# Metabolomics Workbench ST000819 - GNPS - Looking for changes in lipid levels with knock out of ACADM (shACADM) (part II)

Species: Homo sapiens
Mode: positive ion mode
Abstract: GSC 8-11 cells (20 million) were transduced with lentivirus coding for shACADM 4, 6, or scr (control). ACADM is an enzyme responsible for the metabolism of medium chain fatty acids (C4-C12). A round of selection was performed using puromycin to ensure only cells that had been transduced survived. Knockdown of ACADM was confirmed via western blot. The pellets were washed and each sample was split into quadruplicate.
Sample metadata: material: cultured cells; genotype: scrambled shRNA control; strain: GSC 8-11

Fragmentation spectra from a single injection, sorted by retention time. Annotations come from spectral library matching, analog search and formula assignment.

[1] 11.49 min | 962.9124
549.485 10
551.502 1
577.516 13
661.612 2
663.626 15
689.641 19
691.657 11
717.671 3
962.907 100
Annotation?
[M+NH4]+ of TG 58:1, C61H116O6 (rule-based lipid annotation). Only the total of carbons and double bonds is known.
Fragment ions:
  962.907 precursor
  717.671 C47H89O4+
  691.657 C45H87O4+
  689.641 C45H85O4+
  663.626 C43H83O4+
  661.612 C43H81O4+
  577.516 C37H69O4+
  551.502 C35H67O4+
  549.485 C35H65O4+

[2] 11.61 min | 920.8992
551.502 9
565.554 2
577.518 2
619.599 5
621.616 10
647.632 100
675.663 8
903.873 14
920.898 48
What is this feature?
Tentative composition C59H118NO5+.
Fragment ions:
  920.898 precursor
  903.873 C59H115O5+ (loss of NH3)
  675.663 C45H87O3+
  647.632 C43H83O3+
  621.616 C41H81O3+
  619.599 C41H79O3+
  551.502 C35H67O4+

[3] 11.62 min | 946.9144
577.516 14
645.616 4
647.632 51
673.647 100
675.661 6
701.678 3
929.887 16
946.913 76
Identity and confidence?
C61H116O5, seen as [M+NH4]+: TG O-58:2. (ether triacylglycerol).
Fragment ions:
  946.913 precursor
  929.887 C61H117O5+ (loss of NH3)
  673.647 C45H85O3+
  645.616 C43H81O3+

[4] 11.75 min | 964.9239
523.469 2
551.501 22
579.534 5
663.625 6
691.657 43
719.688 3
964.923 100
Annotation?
Level 3: TG 58:0 | C61H118O6 | [M+NH4]+.
Fragment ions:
  964.923 precursor
  719.688 C47H91O4+
  691.657 C45H87O4+
  663.625 C43H83O4+
  579.534 C37H71O4+
  551.501 C35H67O4+

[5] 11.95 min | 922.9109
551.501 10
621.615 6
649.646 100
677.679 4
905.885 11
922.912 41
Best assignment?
Tentative composition C59H120NO5+.
Fragment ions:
  922.912 precursor
  905.885 C59H117O5+ (loss of NH3)
  677.679 C45H89O3+
  649.646 C43H85O3+
  621.615 C41H81O3+

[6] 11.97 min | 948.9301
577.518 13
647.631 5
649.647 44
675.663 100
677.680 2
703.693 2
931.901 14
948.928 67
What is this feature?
Tentative composition C61H122NO5+.
Fragment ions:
  948.928 precursor
  931.901 C61H119O5+ (loss of NH3)
  675.663 C45H87O3+
  649.647 C43H85O3+
  647.631 C43H83O3+

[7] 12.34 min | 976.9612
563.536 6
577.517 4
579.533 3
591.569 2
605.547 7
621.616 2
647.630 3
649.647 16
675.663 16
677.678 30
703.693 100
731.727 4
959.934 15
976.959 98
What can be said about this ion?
Tentative composition C63H126NO5+.
Fragment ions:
  976.959 precursor
  959.934 C63H123O5+ (loss of NH3)
  731.727 C49H95O3+
  703.693 C47H91O3+
  677.678 C45H89O3+
  675.663 C45H87O3+
  649.647 C43H85O3+
  563.536 C37H71O3+

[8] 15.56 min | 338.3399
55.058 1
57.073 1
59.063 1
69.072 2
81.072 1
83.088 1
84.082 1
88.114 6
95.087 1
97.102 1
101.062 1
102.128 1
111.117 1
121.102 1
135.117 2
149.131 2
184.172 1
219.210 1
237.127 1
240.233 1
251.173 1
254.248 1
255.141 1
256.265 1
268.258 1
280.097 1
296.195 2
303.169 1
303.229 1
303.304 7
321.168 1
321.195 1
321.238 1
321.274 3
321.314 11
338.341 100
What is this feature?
The ion is C22H44NO+. Confidence 0.98.
Fragment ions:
  338.341 precursor
  321.314 C22H41O+ (loss of NH3)
  303.304 C22H39+ (loss of H2O + NH3)
  256.265 C16H34NO+ (loss of C6H10)
  254.248 C16H32NO+ (loss of C6H12)
  240.233 C15H30NO+ (loss of C7H14)
  135.117 C10H15+
  111.117 C8H15+
  102.128 C6H16N+
  97.102 C7H13+

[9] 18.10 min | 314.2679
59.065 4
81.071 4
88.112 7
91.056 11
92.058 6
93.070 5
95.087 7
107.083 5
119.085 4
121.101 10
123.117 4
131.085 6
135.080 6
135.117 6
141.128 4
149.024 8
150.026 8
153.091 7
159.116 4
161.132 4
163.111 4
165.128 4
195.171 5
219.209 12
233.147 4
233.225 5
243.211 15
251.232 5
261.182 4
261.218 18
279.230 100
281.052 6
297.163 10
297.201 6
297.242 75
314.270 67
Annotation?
C18H36NO3+; most likely C18H32O3 as [M+NH4]+. No structure assigned. Confidence 0.84.
Fragment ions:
  314.270 precursor
  297.242 C18H33O3+ (loss of NH3)
  279.230 C18H31O2+ (loss of H2O + NH3)
  243.211 C18H27+ (loss of H9NO3)
  165.128 C11H17O+
  159.116 C12H15+
  153.091 C9H13O2+
  135.117 C10H15+
  135.080 C9H11O+
  131.085 C10H11+
  121.101 C9H13+
  93.070 C7H9+
